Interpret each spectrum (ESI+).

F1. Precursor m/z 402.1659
112.088;10 <C5H10N3+>,
123.043;9,
147.045;7 <C9H7O2+>,
151.038;13 <C8H7O3+>,
161.060;4 <C10H9O2+>,
190.077;5,
191.069;42,
192.070;5,
208.096;10 <C11H14NO3+>,
233.093;21 <C12H13N2O3+>,
250.118;100 <C12H16N3O3+>,
251.122;16,
385.139;5 <C20H21N2O6+>,
402.166;83 <C20H24N3O6+ (precursor)>
Result: C20H24N3O6+; most likely C20H23N3O6 as [M+H]+. No structure assigned. Estimated probability 0.78. tR 203 s.

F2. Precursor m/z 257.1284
93.058;62 <C6H7N+•>,
94.062;6,
108.067;6,
109.077;7 <C6H9N2+>,
120.068;51 <C7H8N2+•>,
121.075;10,
122.081;3,
125.047;17 <C6H7NO2+•>,
126.050;3,
148.063;9 <C8H8N2O+•>,
166.074;19 <C8H10N2O2+•>,
211.123;36 <C14H15N2+>,
212.124;5,
257.128;100 <C15H17N2O2+ (precursor)>
Result: Composition C15H17N2O2+; not identified further. Class: Carboxylic acids and derivatives. Estimated probability 0.99. tR 210 s.

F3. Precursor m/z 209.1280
103.054;15 <C8H7+>,
120.081;100 <C8H10N+>,
121.080;15,
135.092;17 <C8H11N2+>,
136.096;6,
147.090;14,
148.099;11 <C9H12N2+•>,
149.105;26,
150.115;16 <C9H14N2+•>,
159.091;38 <C10H11N2+>,
161.106;62 <C10H13N2+>,
162.113;9,
163.122;6 <C10H15N2+>,
209.128;8 <C11H17N2O2+ (precursor)>
Result: Composition C11H17N2O2+; not identified further. Estimated probability 0.91. tR 208 s.

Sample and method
Source given for the study: food metagenome
Acquired on: maXis
Preparation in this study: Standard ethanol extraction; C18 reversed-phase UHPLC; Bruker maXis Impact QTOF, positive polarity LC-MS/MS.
This injection: extract: ethanol; method: C18 RP-UHPLC, positive mode, maXis Impact
Title: GFOP - Food - Plate11 grain nut
Tags: Global FoodOmics, GFOP, food, grain, nut, metabolome
MassIVE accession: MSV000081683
